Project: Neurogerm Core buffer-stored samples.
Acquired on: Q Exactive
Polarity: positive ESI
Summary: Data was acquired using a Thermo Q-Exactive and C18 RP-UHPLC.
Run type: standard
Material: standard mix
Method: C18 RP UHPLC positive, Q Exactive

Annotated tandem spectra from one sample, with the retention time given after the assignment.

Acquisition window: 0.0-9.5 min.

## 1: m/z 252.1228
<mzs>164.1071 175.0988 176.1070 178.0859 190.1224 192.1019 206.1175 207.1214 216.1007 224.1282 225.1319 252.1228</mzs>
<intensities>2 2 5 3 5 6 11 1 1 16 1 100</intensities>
<ion>"C10H14NO+ loss of C3H4O3" "C11H13NO+•" "C11H14NO+ loss of C2H4O3" "C10H12NO2+ loss of C3H6O2" "C12H16NO+ loss of CH2O3" "C11H14NO2+ loss of C2H4O2" "C12H16NO2+ loss of CH2O2" "" "C13H14NO2+ loss of 2 H2O" "C12H18NO3+ loss of CO" "" "precursor"</ion>
C13H18NO4+; most likely C13H17NO4 as [M+H]+. No structure assigned. Estimated probability 0.87. It comes off at 1.2 min.

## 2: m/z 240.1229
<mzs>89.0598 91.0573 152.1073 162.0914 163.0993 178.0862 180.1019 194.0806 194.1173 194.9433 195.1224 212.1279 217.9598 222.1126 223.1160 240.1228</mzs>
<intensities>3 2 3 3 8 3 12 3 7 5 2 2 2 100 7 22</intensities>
<ion>"" "" "" "" "" "" "C10H14NO2+ loss of C2H4O2" "" "C11H16NO2+ loss of CH2O2" "" "" "" "" "C12H16NO3+ loss of H2O" "" "precursor"</ion>
C12H18NO4+; most likely C12H17NO4 as [M+H]+. No structure assigned. Estimated probability 0.95. It comes off at 1.4 min.

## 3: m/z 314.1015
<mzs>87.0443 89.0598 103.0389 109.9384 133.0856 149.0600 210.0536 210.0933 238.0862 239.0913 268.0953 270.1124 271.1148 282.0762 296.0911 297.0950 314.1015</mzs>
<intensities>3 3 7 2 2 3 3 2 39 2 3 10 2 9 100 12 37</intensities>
<ion>"" "" "C4H7O3+" "" "" "" "" "" "C15H12NO2+ loss of C2H4O3" "" "" "C16H16NO3+ loss of CO2" "" "C16H12NO4+ loss of CH4O" "C17H14NO4+ loss of H2O" "" "precursor"</ion>
C17H16NO5+; most likely C17H15NO5 as [M+H]+. No structure assigned. Estimated probability 0.92. It comes off at 1.9 min.

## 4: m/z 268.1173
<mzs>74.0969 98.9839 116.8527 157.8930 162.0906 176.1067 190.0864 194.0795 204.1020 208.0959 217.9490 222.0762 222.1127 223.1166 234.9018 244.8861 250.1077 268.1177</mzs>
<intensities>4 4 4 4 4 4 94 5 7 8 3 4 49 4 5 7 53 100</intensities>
<ion>"C4H12N+" "" "" "" "C10H12NO+" "C11H14NO+ loss of C2H4O4" "C11H12NO2+ loss of C2H6O3" "" "C12H14NO2+ loss of CH2O2 + H2O" "C11H14NO3+ loss of C2H4O2" "" "C11H12NO4+ loss of C2H6O" "C12H16NO3+ loss of CH2O2" "" "" "" "C13H16NO4+ loss of H2O" "precursor"</ion>
C13H18NO5+; most likely C13H17NO5 as [M+H]+. No structure assigned. Estimated probability 0.95. It comes off at 0.5 min.

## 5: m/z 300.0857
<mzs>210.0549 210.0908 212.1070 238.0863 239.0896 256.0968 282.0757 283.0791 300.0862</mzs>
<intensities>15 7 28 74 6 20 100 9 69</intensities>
<ion>"C13H8NO2+ loss of C3H6O3" "C14H12NO+ loss of C2H2O4" "C14H14NO+ loss of C2O4" "C15H12NO2+ loss of CH2O3" "" "C15H14NO3+ loss of CO2" "C16H12NO4+ loss of H2O" "" "precursor"</ion>
C16H14NO5+; most likely C16H13NO5 as [M+H]+. No structure assigned. Estimated probability 0.91. It comes off at 0.9 min.

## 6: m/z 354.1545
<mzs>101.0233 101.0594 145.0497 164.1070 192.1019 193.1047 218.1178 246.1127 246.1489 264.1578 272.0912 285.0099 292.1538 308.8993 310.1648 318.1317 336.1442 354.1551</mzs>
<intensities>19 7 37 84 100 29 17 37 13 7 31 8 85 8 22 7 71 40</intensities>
<ion>"C4H5O3+" "C5H9O2+" "C6H9O4+" "C10H14NO+" "C11H14NO2+" "" "C13H16NO2+" "C14H16NO3+" "C15H20NO2+" "C15H22NO3+ loss of C2H2O4" "C15H14NO4+ loss of C2H10O3" "" "C16H22NO4+ loss of CH2O3" "" "C16H24NO5+ loss of CO2" "C17H20NO5+ loss of 2 H2O" "C17H22NO6+ loss of H2O" "precursor"</ion>
C17H24NO7+; most likely C17H23NO7 as [M+H]+. No structure assigned. Estimated probability 0.97. It comes off at 0.6 min.

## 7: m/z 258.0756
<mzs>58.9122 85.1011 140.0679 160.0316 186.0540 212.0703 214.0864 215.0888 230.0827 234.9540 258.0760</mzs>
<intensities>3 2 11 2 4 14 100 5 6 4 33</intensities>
<ion>"" "" "" "" "" "C13H10NO2+ loss of CH2O2" "C13H12NO2+ loss of CO2" "" "C13H12NO3+ loss of CO" "" "precursor"</ion>
Ion formula probably C14H12NO4+. Estimated probability 0.80. It comes off at 0.7 min.

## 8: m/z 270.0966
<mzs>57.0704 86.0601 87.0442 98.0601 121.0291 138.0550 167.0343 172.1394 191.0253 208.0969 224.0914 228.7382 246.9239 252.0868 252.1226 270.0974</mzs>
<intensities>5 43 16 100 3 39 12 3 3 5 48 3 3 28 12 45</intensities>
<ion>"C4H9+" "C4H8NO+" "C4H7O2+" "C5H8NO+" "" "C7H8NO2+" "C8H7O4+" "" "" "C11H14NO3+ loss of CH2O3" "C11H14NO4+ loss of CH2O2" "" "" "C12H14NO5+ loss of H2O" "" "precursor"</ion>
C12H16NO6+; most likely C12H15NO6 as [M+H]+. No structure assigned. Likely class: Carboxylic acids and derivatives. Estimated probability 0.98. It comes off at 1.1 min.

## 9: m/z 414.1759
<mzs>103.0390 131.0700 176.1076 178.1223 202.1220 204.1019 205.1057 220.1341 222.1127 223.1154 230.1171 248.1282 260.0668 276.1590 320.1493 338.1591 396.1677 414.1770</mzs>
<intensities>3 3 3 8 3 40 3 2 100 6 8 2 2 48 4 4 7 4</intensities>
<ion>"" "" "" "C11H16NO+" "" "C12H14NO2+" "" "" "C12H16NO3+" "" "C14H16NO2+" "" "" "C16H22NO3+" "" "" "C19H26NO8+ loss of H2O" "precursor"</ion>
The ion is C19H28NO9+. Estimated probability 0.97. It comes off at 0.6 min.

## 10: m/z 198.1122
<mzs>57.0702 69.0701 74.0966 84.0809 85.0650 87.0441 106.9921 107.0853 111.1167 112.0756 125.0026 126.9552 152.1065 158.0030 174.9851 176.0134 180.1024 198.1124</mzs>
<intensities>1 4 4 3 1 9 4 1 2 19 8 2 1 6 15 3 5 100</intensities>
<ion>"C4H9+" "C5H9+" "C4H12N+" "C5H10N+" "C5H9O+" "C4H7O2+" "" "C8H11+ loss of C2H5NO3" "C8H15+ loss of C2HNO3" "C6H10NO+ loss of C4H6O2" "" "" "C9H14NO+ loss of CH2O2" "" "" "" "C10H14NO2+ loss of H2O" "precursor"</ion>
The ion is C10H16NO3+. Estimated probability 0.95. It comes off at 1.3 min.

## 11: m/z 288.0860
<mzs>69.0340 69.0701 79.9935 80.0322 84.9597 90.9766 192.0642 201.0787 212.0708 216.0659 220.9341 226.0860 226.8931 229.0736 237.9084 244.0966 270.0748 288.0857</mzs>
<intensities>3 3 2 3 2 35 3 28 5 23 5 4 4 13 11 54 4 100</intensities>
<ion>"C4H5O+" "C5H9+" "" "" "" "" "C10H10NO3+ loss of C5H4O2" "C12H11NO2+•" "C13H10NO2+ loss of C2H4O3" "C12H10NO3+ loss of C3H4O2" "" "C14H12NO2+ loss of CH2O3" "" "C13H11NO3+•" "" "C14H14NO3+ loss of CO2" "C15H12NO4+ loss of H2O" "precursor"</ion>
The ion is C15H14NO5+. Estimated probability 0.95. It comes off at 0.5 min.

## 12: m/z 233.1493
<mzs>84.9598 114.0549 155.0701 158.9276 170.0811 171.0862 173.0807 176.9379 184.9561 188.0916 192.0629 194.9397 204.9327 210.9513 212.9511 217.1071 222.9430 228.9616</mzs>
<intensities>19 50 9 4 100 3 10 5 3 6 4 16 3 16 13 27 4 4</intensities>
<ion>"" "C5H8NO2+" "C8H11O3+ loss of C2H10N2O" "" "C8H12NO3+ loss of C2H9NO" "" "C8H13O4+ loss of C2H8N2" "" "" "C8H14NO4+ loss of C2H7N" "" "" "" "" "" "" "" ""</ion>
The ion is C10H21N2O4+. Estimated probability 0.97. It comes off at 0.5 min.

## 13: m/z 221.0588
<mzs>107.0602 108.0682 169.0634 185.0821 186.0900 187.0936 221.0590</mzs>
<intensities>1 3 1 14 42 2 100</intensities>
<ion>"" "" "" "C10H9N4+ loss of HCl" "C10H10N4+•" "" "precursor"</ion>
C10H10ClN4+; most likely C10H9ClN4 as [M+H]+. No structure assigned. Estimated probability 0.98. It comes off at 0.9 min.
Candidates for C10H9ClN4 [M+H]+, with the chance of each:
  4-N-(6-chloropyridazin-3-yl)benzene-1,4-diamine, Nc1ccc(Nc2ccc(Cl)nn2)cc1: 0.18
  4-N-(5-chloropyrimidin-2-yl)benzene-1,4-diamine, Nc1ccc(Nc2ncc(Cl)cn2)cc1: 0.04
  Nc1ccc(Nc2nccc(Cl)n2)cc1 (in silico): 0.03
  none of these: 0.75

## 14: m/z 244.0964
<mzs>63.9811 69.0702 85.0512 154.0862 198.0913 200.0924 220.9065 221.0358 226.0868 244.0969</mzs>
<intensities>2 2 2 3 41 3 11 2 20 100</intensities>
<ion>"" "C5H9+" "" "" "C13H12NO+ loss of CH2O2" "" "" "" "C14H12NO2+ loss of H2O" "precursor"</ion>
C14H14NO3+; most likely C14H13NO3 as [M+H]+. No structure assigned. Estimated probability 0.72. It comes off at 0.8 min.

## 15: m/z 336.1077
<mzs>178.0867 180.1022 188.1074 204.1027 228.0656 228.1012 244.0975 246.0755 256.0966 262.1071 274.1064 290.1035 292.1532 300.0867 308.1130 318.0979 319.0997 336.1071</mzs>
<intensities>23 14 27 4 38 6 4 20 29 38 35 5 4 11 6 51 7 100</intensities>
<ion>"C10H12NO2+" "C10H14NO2+" "C12H14NO+" "C12H14NO2+" "C13H10NO3+" "C14H14NO2+" "C14H14NO3+ loss of C2H4O4" "C13H12NO4+ loss of C3H6O3" "C15H14NO3+ loss of CH4O4" "C14H16NO4+ loss of C2H2O3" "C15H16NO4+ loss of CH2O3" "C15H16NO5+ loss of CH2O2" "" "C16H14NO5+ loss of 2 H2O" "C15H18NO6+ loss of CO" "C16H16NO6+ loss of H2O" "" "precursor"</ion>
C16H18NO7+; most likely C16H17NO7 as [M+H]+. No structure assigned. Estimated probability 0.86. It comes off at 0.7 min.

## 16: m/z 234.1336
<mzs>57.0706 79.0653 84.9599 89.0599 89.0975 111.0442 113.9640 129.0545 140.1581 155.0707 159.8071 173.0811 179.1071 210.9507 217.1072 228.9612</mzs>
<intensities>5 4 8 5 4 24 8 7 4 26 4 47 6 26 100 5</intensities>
<ion>"C4H9+" "" "" "C4H9O2+" "" "C6H7O2+" "" "C6H9O3+" "" "C8H11O3+ loss of C2H9NO2" "" "C8H13O4+ loss of C2H7NO" "" "" "C10H17O5+ loss of NH3" ""</ion>
The ion is C10H20NO5+. Estimated probability 1.00. It comes off at 0.7 min.

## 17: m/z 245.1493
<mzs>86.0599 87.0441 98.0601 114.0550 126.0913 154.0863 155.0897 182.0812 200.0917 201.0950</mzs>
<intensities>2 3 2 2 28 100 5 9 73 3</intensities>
<ion>"" "" "" "" "C7H12NO+" "C8H12NO2+ loss of C3H9NO2" "" "C9H12NO3+ loss of C2H9NO" "C9H14NO4+ loss of C2H7N" ""</ion>
The ion is C11H21N2O4+. Estimated probability 0.99. It comes off at 0.6 min.

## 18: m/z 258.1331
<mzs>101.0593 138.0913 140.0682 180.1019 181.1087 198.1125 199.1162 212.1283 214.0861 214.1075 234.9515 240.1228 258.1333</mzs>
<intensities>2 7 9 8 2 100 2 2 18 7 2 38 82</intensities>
<ion>"" "C8H12NO+" "" "C10H14NO2+ loss of C2H6O3" "" "C10H16NO3+ loss of C2H4O2" "" "" "" "C10H16NO4+ loss of C2H4O" "" "C12H18NO4+ loss of H2O" "precursor"</ion>
C12H20NO5+; most likely C12H19NO5 as [M+H]+. No structure assigned. Estimated probability 0.73. It comes off at 0.5 min.

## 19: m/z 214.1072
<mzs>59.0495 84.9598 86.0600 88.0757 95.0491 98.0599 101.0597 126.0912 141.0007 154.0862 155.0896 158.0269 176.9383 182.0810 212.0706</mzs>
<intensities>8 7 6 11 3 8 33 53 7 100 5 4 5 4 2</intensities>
<ion>"C3H7O+" "" "C4H8NO+" "C4H10NO+" "" "C5H8NO+" "C5H9O2+" "C7H12NO+ loss of C3H4O3" "" "C8H12NO2+ loss of C2H4O2" "" "" "" "" ""</ion>
C10H16NO4+; most likely C10H15NO4 as [M+H]+. No structure assigned. Estimated probability 0.92. It comes off at 1.6 min.

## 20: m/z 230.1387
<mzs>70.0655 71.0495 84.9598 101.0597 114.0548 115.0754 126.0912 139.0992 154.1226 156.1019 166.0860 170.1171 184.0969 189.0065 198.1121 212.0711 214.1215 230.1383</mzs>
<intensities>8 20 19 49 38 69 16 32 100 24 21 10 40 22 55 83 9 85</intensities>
<ion>"C4H8N+" "C4H7O+" "" "C5H9O2+" "C5H8NO2+" "C6H11O2+" "C7H12NO+" "" "C9H16NO+ loss of C2H4O3" "C8H14NO2+ loss of C3H6O2" "C9H12NO2+ loss of C2H8O2" "C9H16NO2+ loss of C2H4O2" "C9H14NO3+ loss of C2H6O" "" "C10H16NO3+ loss of CH4O" "" "" "precursor"</ion>
The ion is C11H20NO4+. Estimated probability 0.99. It comes off at 0.5 min.

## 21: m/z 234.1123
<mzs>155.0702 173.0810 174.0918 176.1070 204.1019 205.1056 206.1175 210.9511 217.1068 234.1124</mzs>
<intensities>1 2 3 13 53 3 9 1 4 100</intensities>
<ion>"" "" "C11H12NO+ loss of C2H4O2" "C11H14NO+ loss of C2H2O2" "C12H14NO2+ loss of CH2O" "" "C12H16NO2+ loss of CO" "" "" "precursor"</ion>
C13H16NO3+; most likely C13H15NO3 as [M+H]+. No structure assigned. Estimated probability 0.76. It comes off at 1.5 min.

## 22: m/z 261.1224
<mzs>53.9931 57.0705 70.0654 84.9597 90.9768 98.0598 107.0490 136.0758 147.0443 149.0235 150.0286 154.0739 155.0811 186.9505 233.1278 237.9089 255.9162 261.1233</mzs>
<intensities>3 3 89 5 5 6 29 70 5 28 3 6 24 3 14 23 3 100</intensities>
<ion>"" "" "C4H8N+" "" "" "C5H8NO+" "C7H7O+" "C8H10NO+" "C9H7O2+" "" "" "" "C7H11N2O2+" "" "C13H17N2O2+ loss of CO" "" "" "precursor"</ion>
Formula C14H16N2O3, ion [M+H]+. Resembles cyclo(tyrosyl-prolyl) (O=C1C(Cc2ccc(O)cc2)N=C(O)C2CCCN12) but not peak for peak; possibly an isomer. Belongs to Organic acids and derivatives / Carboxylic acids and derivatives. It comes off at 1.4 min.

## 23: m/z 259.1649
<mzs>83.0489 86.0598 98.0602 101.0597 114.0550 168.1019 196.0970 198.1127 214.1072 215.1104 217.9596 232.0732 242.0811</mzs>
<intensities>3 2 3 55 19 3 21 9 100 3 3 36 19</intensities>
<ion>"" "" "" "C5H9O2+" "C5H8NO2+" "" "C10H14NO3+ loss of C2H9NO" "C10H16NO3+ loss of C2H7NO" "C10H16NO4+ loss of C2H7N" "" "" "" ""</ion>
The ion is C12H23N2O4+. Estimated probability 0.99. It comes off at 0.5 min.
